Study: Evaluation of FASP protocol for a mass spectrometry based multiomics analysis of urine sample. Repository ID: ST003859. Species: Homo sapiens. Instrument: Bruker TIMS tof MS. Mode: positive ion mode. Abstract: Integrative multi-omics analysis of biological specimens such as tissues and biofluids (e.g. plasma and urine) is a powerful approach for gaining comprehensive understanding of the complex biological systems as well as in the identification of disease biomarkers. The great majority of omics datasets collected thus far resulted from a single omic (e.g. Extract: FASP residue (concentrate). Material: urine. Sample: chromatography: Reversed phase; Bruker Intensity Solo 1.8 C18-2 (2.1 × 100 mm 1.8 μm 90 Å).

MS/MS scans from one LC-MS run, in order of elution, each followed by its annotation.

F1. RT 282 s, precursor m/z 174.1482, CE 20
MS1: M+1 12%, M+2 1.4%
41.0383;10, 41.0428;14, 41.0488;7, 42.0345;6
44.0496;66 C2H6N+, 45.0330;20 C2H5O+, 55.0179;9, 58.0646;100 C3H8N+
59.0731;23, 60.0802;82 C3H10N+, 69.0691;28 C5H9+, 70.0649;65 C4H8N+
71.0475;6, 84.0881;8
Result: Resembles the [M+H]+ spectrum of Valine betaine (CC(C)C(C(=O)[O-])[N+](C)(C)C, m/z 160.1332); the precursor differs by +CH2. (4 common, 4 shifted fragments) Formula C9H19NO2, [M+H]+. The scaffold is a hypothesis.

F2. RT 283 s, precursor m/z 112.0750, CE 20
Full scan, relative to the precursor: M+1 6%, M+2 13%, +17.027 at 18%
42.0337;33 C2H4N+ loss of C4H6O, 43.0182;45 C2H3O+ loss of C4H7N, 53.0129;13, 58.0048;18
70.0645;100 C4H8N+ loss of C2H2O, 71.0726;18
Result: Ion formula C6H10NO+; adduct and structure open. Possibly formed in the source. (p = 1.00)

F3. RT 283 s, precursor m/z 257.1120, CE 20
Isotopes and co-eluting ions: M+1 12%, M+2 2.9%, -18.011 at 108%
42.0338;9 C2H4N+, 53.0384;100 C4H5+, 54.0340;15 C3H4N+, 54.0413;16
56.0492;9 C3H6N+, 80.0486;15 C5H6N+, 108.0437;48 C6H6NO+, 110.0706;13
125.0712;25 C6H9N2O+, 146.0270;9, 149.0234;18 C8H5O3+, 176.0835;10
240.0857;69 C11H14NO5+ loss of NH3, 257.1112;94 precursor
Result: Tentative composition C11H17N2O5+. (p = 0.89)

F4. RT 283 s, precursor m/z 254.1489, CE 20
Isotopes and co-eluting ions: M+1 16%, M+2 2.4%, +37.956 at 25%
41.0388;40 C3H5+, 43.0181;18 C2H3O+, 44.0504;24, 56.0490;64 C3H6N+
60.0444;31 C2H6NO+, 69.0700;24 C5H9+, 70.0651;27 C4H8N+, 72.0446;21 C3H6NO+
83.0607;43 C4H7N2+, 84.0808;48 C5H10N+, 149.1063;30 C9H13N2+, 195.1125;100 C10H15N2O2+ loss of C2H5NO
212.1401;21, 254.1501;81 precursor
Result: C12H20N3O3+ fits the precursor and fragments; [M+H]+ of C12H19N3O3. Structure not assigned.

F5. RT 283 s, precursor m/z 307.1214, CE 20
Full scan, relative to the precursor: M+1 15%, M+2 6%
42.0335;56 C2H4N+, 44.0499;9 C2H6N+, 56.0488;10 C3H6N+, 58.0656;10 C3H8N+
81.0430;11, 85.0286;24 C4H5O2+, 113.0279;9, 122.0703;69 C6H8N3+
144.0474;64 C6H10NOS+, 154.0700;12, 164.0820;100 C8H10N3O+, 165.0855;17
185.0815;20 C10H9N4+, 244.1543;48
Result: C14H19N4O2S+; most likely C14H19N4O2S as [M]+. No structure assigned. Likely class: Diazines. (p = 0.95).
Structure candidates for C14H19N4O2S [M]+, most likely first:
- CC(=O)Nc1nc(C)ncc1C[n+]1csc(CCO)c1C (in silico): 0.13
- CC(=O)OCCc1sc[n+](Cc2cnc(C)nc2N)c1C: 0.08
- other: 0.79

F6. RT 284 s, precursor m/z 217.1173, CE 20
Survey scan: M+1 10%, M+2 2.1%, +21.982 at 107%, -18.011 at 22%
43.0177;25 C2H3O+, 55.0537;9 C4H7+, 70.0649;100 C4H8N+, 71.0687;9
72.0806;6 C4H10N+, 72.0881;4, 112.0761;10 C6H10NO+
Result: Tentative composition C9H17N2O4+. Another ion of the same compound would help confirm this. (p = 0.56)

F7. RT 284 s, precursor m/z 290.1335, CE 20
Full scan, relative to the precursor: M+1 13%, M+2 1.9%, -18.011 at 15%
55.0543;18 C4H7+, 70.0284;31 C3H4NO+, 72.0806;100 C4H10N+, 73.0848;4
74.0233;12 C2H4NO2+, 118.0854;38 C5H12NO2+, 127.0500;19 C5H7N2O2+, 128.0329;5 C5H6NO3+
129.1012;35 C6H13N2O+, 145.0598;21 C5H9N2O3+, 173.0545;22 C6H9N2O4+, 175.1071;24 C7H15N2O3+
226.1165;28, 227.1206;5
Result: C11H20N3O6+; most likely C11H19N3O6 as [M+H]+. No structure assigned. (p = 0.99).
Structure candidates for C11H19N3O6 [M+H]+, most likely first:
- Asp-Gly-Val, CC(C)C(NC(=O)CNC(=O)C(N)CC(=O)O)C(=O)O: 0.09
- CC(C)C(NC(=O)CNC(=O)CC(N)C(=O)O)C(=O)O (in silico): 0.05
- other: 0.86

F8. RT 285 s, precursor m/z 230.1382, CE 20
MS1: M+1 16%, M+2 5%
41.0387;29 C3H5+, 42.0336;24 C2H4N+, 44.0491;9 C2H6N+, 53.0026;8 C3HO+
57.0333;13 C3H5O+, 58.0650;26 C3H8N+, 60.0803;24 C3H10N+, 69.0338;13 C4H5O+
70.0648;24 C4H8N+, 72.0833;7, 81.9970;7, 84.0810;53 C5H10N+
85.0280;100 C4H5O2+, 230.1366;7 precursor
Result: CAR 4:1, C11H19NO4, [M+H]+; acylcarnitine by its class-specific fragments.

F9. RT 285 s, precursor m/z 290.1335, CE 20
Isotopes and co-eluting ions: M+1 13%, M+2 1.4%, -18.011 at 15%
43.0179;9 C2H3O+, 46.0285;9 CH4NO+, 55.0535;11 C4H7+, 70.0286;41 C3H4NO+
72.0808;100 C4H10N+, 74.0231;8 C2H4NO2+, 118.0855;25 C5H12NO2+, 127.0497;10 C5H7N2O2+
129.1014;28 C6H13N2O+, 145.0600;22 C5H9N2O3+, 157.0961;5 C7H13N2O2+, 173.0548;17 C6H9N2O4+
175.1068;17 C7H15N2O3+, 226.1180;17 C10H16N3O3+ loss of CH2O2 + H2O
Result: C11H20N3O6+; most likely C11H19N3O6 as [M+H]+. No structure assigned. (p = 0.99).
Structure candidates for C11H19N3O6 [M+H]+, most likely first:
- Asp-Gly-Val, CC(C)C(NC(=O)CNC(=O)C(N)CC(=O)O)C(=O)O: 0.09
- CC(C)C(NC(=O)CNC(=O)CC(N)C(=O)O)C(=O)O (in silico): 0.05
- other: 0.86

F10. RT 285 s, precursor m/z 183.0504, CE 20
42.0338;100 C2H4N+, 67.0284;6 C3H3N2+, 68.0252;8, 69.0066;10
109.0524;8, 137.0467;11, 138.0294;18 C5H4N3O2+ loss of CH3NO, 140.0455;21 C5H6N3O2+ loss of HNCO
148.0386;17, 165.0391;15 C6H5N4O2+ loss of H2O, 166.0242;16 C6H4N3O3+ loss of NH3, 166.0508;6
168.0273;15 C5H4N4O3+•, 183.0505;17 precursor
Result: C6H6N4O3, [M+H]+: 7-Methyluric acid or an isomer (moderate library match). c1(O)nc(O)c2c(n1)nc(O)n2C. (Organoheterocyclic compounds > Imidazopyrimidines)

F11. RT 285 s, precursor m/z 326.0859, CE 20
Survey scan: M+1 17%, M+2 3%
121.0281;8 C7H5O2+, 122.0597;20 C7H8NO+, 132.0434;5 C8H6NO+, 150.0546;100 C8H8NO2+
151.0579;7, 326.0868;10 precursor
Result: C14H16NO8+; most likely C14H15NO8 as [M+H]+. No structure assigned. Likely class: Organooxygen compounds. (p = 0.92)

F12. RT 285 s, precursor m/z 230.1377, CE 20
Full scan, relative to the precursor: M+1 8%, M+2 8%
41.0384;11 C3H5+, 42.0338;16 C2H4N+, 43.0537;8 C3H7+, 44.0492;8 C2H6N+
55.9349;7, 57.0333;8 C3H5O+, 60.0807;37 C3H10N+, 69.0328;29 C4H5O+
70.0646;22 C4H8N+, 73.0325;7, 82.0639;8 C5H8N+, 84.0805;52 C5H10N+
85.0289;100 C4H5O2+, 173.0917;7
Result: Lipid: CAR 4:1 (C11H19NO4, [M+H]+).

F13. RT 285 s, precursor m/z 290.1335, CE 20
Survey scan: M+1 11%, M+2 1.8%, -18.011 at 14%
43.0181;13 C2H3O+, 55.0537;8 C4H7+, 70.0285;28 C3H4NO+, 72.0808;100 C4H10N+
74.0230;8 C2H4NO2+, 100.0398;8 C4H6NO2+, 117.0675;8, 118.0858;42 C5H12NO2+
127.0495;22 C5H7N2O2+, 129.1016;42 C6H13N2O+, 145.0601;38 C5H9N2O3+, 173.0560;23
175.1085;16, 226.1177;36 C10H16N3O3+ loss of CH2O2 + H2O
Result: C11H20N3O6+; most likely C11H19N3O6 as [M+H]+. No structure assigned. (p = 0.98).
Structure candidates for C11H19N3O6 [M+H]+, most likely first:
- Asp-Gly-Val, CC(C)C(NC(=O)CNC(=O)C(N)CC(=O)O)C(=O)O: 0.09
- CC(C)C(NC(=O)CNC(=O)CC(N)C(=O)O)C(=O)O (in silico): 0.05
- other: 0.86

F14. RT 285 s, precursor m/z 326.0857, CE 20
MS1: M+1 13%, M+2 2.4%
95.0491;4 C6H7O+, 122.0596;9 C7H8NO+, 132.0432;7 C8H6NO+, 133.0288;5 C8H5O2+
150.0544;100 C8H8NO2+, 151.0577;9, 326.0855;10 precursor
Result: C14H16NO8+; most likely C14H15NO8 as [M+H]+. No structure assigned. Likely class: Organooxygen compounds. (p = 0.91)

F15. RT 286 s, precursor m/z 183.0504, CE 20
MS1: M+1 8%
42.0341;100 C2H4N+, 43.0187;17, 44.0124;10 CH2NO+, 65.0387;7
68.0241;21, 69.0444;7 C3H5N2+, 84.0552;10 C3H6N3+ loss of C3HNO3, 112.0503;20 C4H6N3O+ loss of C2HNO2
138.0289;9 C5H4N3O2+ loss of CH3NO, 140.0450;62 C5H6N3O2+ loss of HNCO, 166.0246;26 C6H4N3O3+ loss of NH3, 167.0255;8
168.0284;24, 183.0504;58 precursor
Result: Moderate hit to 7-Methyluric acid, Cn1c(O)nc2nc(O)nc(O)c21; C6H6N4O3 as [M+H]+. The formula is firmer than the structure. Class: Imidazopyrimidines.

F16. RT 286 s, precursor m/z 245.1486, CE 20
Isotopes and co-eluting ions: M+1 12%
41.0386;28 C3H5+, 42.0407;13, 43.0180;23 C2H3O+, 43.0547;30 C3H7+
44.0493;100 C2H6N+, 57.0703;18 C4H9+, 58.0645;28 C3H8N+, 68.0485;27 C4H6N+
70.0664;27, 86.0588;37 C4H8NO+, 86.0956;49 C5H12N+, 132.0649;83 C5H10NO3+
158.0936;13, 198.1244;25
Result: C11H21N2O4+; most likely C11H20N2O4 as [M+H]+. No structure assigned. Likely class: Carboxylic acids and derivatives. (p = 0.98).
Structure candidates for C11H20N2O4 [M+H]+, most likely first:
- CC(C)CC(N)C(=O)N1CC(O)CC1C(=O)O: 0.42
- isoleucyl-hydroxyproline, CCC(C)C(N)C(=O)N1CC(O)CC1C(=O)O: 0.19
- other: 0.39

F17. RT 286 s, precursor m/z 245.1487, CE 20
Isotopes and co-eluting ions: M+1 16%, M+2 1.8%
41.0388;17 C3H5+, 43.0176;13 C2H3O+, 43.0545;12 C3H7+, 44.0494;100 C2H6N+
54.0339;9 C3H4N+, 56.0485;10 C3H6N+, 68.0495;41 C4H6N+, 69.0693;28 C5H9+
70.0645;10 C4H8N+, 84.0800;6 C5H10N+, 86.0594;34 C4H8NO+, 86.0966;55 C5H12N+
132.0662;27, 228.1629;8
Result: C11H21N2O4+; most likely C11H20N2O4 as [M+H]+. No structure assigned. Likely class: Carboxylic acids and derivatives. (p = 0.96).
Structure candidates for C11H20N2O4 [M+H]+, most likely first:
- CC(C)CC(N)C(=O)N1CC(O)CC1C(=O)O: 0.24
- isoleucyl-hydroxyproline, CCC(C)C(N)C(=O)N1CC(O)CC1C(=O)O: 0.15
- other: 0.61

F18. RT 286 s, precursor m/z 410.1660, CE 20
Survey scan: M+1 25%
70.0292;13 C3H4NO+, 110.0699;100 C5H8N3+, 132.0667;11, 156.0769;11 C6H10N3O2+
182.0540;11, 207.0871;14 C9H11N4O2+, 249.0990;11, 267.1088;25
277.0933;20 C14H15NO5+•, 295.1024;90 C12H15N4O5+, 296.1068;15, 313.1121;15 C12H17N4O6+ loss of C5H7NO
392.1561;17 C17H22N5O6+ loss of H2O, 410.1632;28 precursor
Result: C17H24N5O7+; most likely C17H23N5O7 as [M+H]+. No structure assigned. Likely class: Polypeptides. (p = 0.92).
Structure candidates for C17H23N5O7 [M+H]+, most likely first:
- CC(=O)NC(CC(=O)O)C(=O)NC(Cc1cnc[nH]1)C(=O)N1CCCC1C(=O)O (in silico): 0.22
- other: 0.78

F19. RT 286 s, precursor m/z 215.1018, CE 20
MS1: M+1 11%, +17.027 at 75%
43.0176;94 C2H3O+, 45.0333;19 C2H5O+, 53.0405;27, 55.0538;81 C4H7+
56.0492;100 C3H6N+, 70.0649;98 C4H8N+, 71.0688;19, 72.0810;75 C4H10N+
84.0796;84 C5H10N+, 127.0853;39 C6H11N2O+ loss of C3H4O3, 128.0706;29 C6H10NO2+ loss of C3H5NO2, 129.0997;20
158.0838;29, 162.0296;23
Result: Ion formula C9H15N2O4+; adduct and structure open. Likely class: Carboxylic acids and derivatives. (p = 0.99)

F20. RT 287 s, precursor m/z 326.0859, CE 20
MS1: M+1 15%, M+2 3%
122.0595;10 C7H8NO+, 132.0438;8 C8H6NO+, 133.0276;5 C8H5O2+, 150.0544;100 C8H8NO2+
151.0575;6, 326.0858;10 precursor
Result: C14H16NO8+; most likely C14H15NO8 as [M+H]+. No structure assigned. Likely class: Organooxygen compounds. (p = 0.93)

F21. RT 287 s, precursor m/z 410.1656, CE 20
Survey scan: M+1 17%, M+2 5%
70.0289;8 C3H4NO+, 110.0705;96 C5H8N3+, 111.0744;8, 156.0745;9
164.0803;10 C8H10N3O+, 207.0873;13 C9H11N4O2+, 245.1491;13 C11H21N2O4+, 249.0981;9 C11H13N4O3+
267.1082;22 C11H15N4O4+, 268.1120;9, 295.1017;100 C12H15N4O5+, 296.1035;10
392.1569;15, 410.1652;28 precursor
Result: C17H24N5O7+; most likely C17H23N5O7 as [M+H]+. No structure assigned. Likely class: Polypeptides. (p = 0.92).
Structure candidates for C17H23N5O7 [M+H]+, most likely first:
- CC(=O)NC(CC(=O)O)C(=O)NC(Cc1cnc[nH]1)C(=O)N1CCCC1C(=O)O (in silico): 0.22
- other: 0.78

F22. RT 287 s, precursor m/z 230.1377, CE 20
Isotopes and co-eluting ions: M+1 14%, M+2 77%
41.0387;32 C3H5+, 42.0339;27 C2H4N+, 43.0177;14 C2H3O+, 56.0503;47
57.0333;44 C3H5O+, 60.0807;48 C3H10N+, 69.0330;38 C4H5O+, 82.0646;18 C5H8N+
84.0799;40 C5H10N+, 85.0274;100 C4H5O2+, 127.0873;28, 128.0702;56 C6H10NO2+
173.0913;21, 230.1378;29 precursor
Result: acylcarnitine; CAR 4:1; C11H19NO4; [M+H]+.

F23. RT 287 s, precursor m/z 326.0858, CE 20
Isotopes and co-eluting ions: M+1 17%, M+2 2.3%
121.0277;5 C7H5O2+, 122.0596;15 C7H8NO+, 132.0436;7 C8H6NO+, 133.0279;6 C8H5O2+
150.0544;100 C8H8NO2+, 151.0582;9, 326.0861;10 precursor
Result: C14H16NO8+; most likely C14H15NO8 as [M+H]+. No structure assigned. Likely class: Organooxygen compounds. (p = 0.93)

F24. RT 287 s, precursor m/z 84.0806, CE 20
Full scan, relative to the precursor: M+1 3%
42.0345;40 C2H4N+ loss of C3H6, 55.0543;40 C4H7+ loss of CH3N, 56.0485;100 C3H6N+ loss of C2H4, 57.0342;29
59.0484;6, 68.0320;6, 68.0488;36 C4H6N+ loss of CH4, 84.0791;68
Result: Ion formula C5H10N+; adduct and structure open. Possibly formed in the source. (p = 1.00)

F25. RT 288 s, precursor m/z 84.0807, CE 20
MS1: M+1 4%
42.0349;55, 53.0382;21 C4H5+ loss of CH5N, 55.0528;17, 56.0490;100 C3H6N+ loss of C2H4
67.0532;19 C5H7+ loss of NH3, 84.0796;33 precursor
Result: Ion formula C5H10N+; adduct and structure open. Possibly formed in the source. (p = 1.00)

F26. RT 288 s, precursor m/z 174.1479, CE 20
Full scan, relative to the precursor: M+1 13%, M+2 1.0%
41.0384;11 C3H5+, 42.0342;6 C2H4N+, 43.0407;6, 45.0567;8
56.0493;6 C3H6N+, 58.0651;100 C3H8N+, 59.0729;59, 60.0810;21 C3H10N+
82.0652;5 C5H8N+ loss of C4H12O2, 86.0970;6 C5H12N+ loss of C4H8O2, 174.1492;10 precursor
Result: C9H20NO2+; most likely C9H19NO2 as [M+H]+. No structure assigned. (p = 0.72).
Structure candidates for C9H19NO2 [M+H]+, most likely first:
- [(1S)-1-carboxy-3-methylbutyl]-trimethylazanium, CC(C)CC(C(=O)[O-])[N+](C)(C)C: 0.25
- 1-carboxypentyl(trimethyl)azanium, CCCCC(C(=O)[O-])[N+](C)(C)C (in silico): 0.03
- other: 0.72

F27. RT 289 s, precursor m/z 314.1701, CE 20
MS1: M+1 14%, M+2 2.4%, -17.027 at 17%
41.0385;7 C3H5+, 43.0182;5 C2H3O+, 43.0537;8 C3H7+, 45.0329;5 C2H5O+
57.0334;10 C3H5O+, 95.0605;9 C5H7N2+, 112.0861;7 C5H10N3+, 164.1176;10 C9H14N3+
182.1278;100 C9H16N3O+, 183.1301;13, 213.0693;5, 314.1701;10 precursor
Result: C14H24N3O5+; most likely C14H23N3O5 as [M+H]+. No structure assigned. (p = 0.93)

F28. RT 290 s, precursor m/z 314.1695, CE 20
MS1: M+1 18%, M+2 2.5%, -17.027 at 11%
43.0544;10 C3H7+, 57.0332;10 C3H5O+, 95.0599;17 C5H7N2+, 112.0862;15 C5H10N3+
164.1180;9 C9H14N3+, 182.1287;100 C9H16N3O+, 183.1310;16, 314.1697;9 precursor
Result: C14H24N3O5+; most likely C14H23N3O5 as [M+H]+. No structure assigned. (p = 0.93)

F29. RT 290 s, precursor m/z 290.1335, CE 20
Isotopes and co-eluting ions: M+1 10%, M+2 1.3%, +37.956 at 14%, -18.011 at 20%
42.0332;5 C2H4N+, 43.0178;12 C2H3O+, 46.0285;9 CH4NO+, 55.0540;22 C4H7+
70.0288;29 C3H4NO+, 72.0807;100 C4H10N+, 74.0233;14 C2H4NO2+, 118.0861;10 C5H12NO2+
127.0499;5 C5H7N2O2+, 129.1024;11 C6H13N2O+, 145.0602;14 C5H9N2O3+, 173.0558;11 C6H9N2O4+
175.1072;5 C7H15N2O3+, 226.1185;9 C10H16N3O3+ loss of CH2O2 + H2O
Result: C11H20N3O6+; most likely C11H19N3O6 as [M+H]+. No structure assigned. (p = 0.98).
Structure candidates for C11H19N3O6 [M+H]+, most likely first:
- Asp-Gly-Val, CC(C)C(NC(=O)CNC(=O)C(N)CC(=O)O)C(=O)O: 0.09
- CC(C)C(NC(=O)CNC(=O)CC(N)C(=O)O)C(=O)O (in silico): 0.05
- other: 0.86

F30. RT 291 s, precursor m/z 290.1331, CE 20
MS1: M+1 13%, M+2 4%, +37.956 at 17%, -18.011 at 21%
43.0179;16 C2H3O+, 46.0286;9 CH4NO+, 55.0543;42 C4H7+, 56.0497;8 C3H6N+
70.0290;42 C3H4NO+, 72.0444;8 C3H6NO+, 72.0807;100 C4H10N+, 73.0838;11
74.0233;16 C2H4NO2+, 118.0853;22 C5H12NO2+, 127.0491;10 C5H7N2O2+, 129.1011;9 C6H13N2O+
145.0593;13 C5H9N2O3+, 173.0559;13 C6H9N2O4+
Result: C11H20N3O6+; most likely C11H19N3O6 as [M+H]+. No structure assigned. (p = 0.96).
Structure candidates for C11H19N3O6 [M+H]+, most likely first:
- Asp-Gly-Val, CC(C)C(NC(=O)CNC(=O)C(N)CC(=O)O)C(=O)O: 0.09
- CC(C)C(NC(=O)CNC(=O)CC(N)C(=O)O)C(=O)O (in silico): 0.05
- other: 0.86

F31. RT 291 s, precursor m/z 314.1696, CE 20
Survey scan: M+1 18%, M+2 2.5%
95.0594;6 C5H7N2+, 112.0861;14 C5H10N3+, 164.1171;13 C9H14N3+, 182.1284;100 C9H16N3O+
183.1314;14, 314.1701;8 precursor
Result: C14H24N3O5+; most likely C14H23N3O5 as [M+H]+. No structure assigned. (p = 0.97)

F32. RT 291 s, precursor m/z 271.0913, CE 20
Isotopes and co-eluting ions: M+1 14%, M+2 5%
43.0181;25 C2H3O+, 45.0335;20 C2H5O+, 55.0173;31 C3H3O+, 56.0495;14 C3H6N+
57.0332;58 C3H5O+, 61.0288;12 C2H5O2+, 69.0329;10 C4H5O+, 72.0807;10 C4H10N+
73.0287;10 C3H5O2+, 108.0442;7 C6H6NO+, 122.0230;100 C6H4NO2+, 139.0491;96 C6H7N2O2+
140.0330;13 C6H6NO3+, 140.0515;6
Result: Ion formula C11H15N2O6+; adduct and structure open. (p = 0.96)

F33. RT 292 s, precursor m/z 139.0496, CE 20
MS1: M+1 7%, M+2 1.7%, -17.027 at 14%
40.0281;22, 42.0216;29, 42.0334;100 C2H4N+ loss of C4H3NO2, 52.0197;22
53.0020;44 C3HO+ loss of C3H6N2O, 66.0390;25, 122.0250;30
Result: Ion formula C6H7N2O2+; adduct and structure open. (p = 0.99).
Structure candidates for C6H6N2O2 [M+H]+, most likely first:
- 6-aminonicotinic acid, Nc1ccc(C(=O)O)cn1: 0.25
- other: 0.75
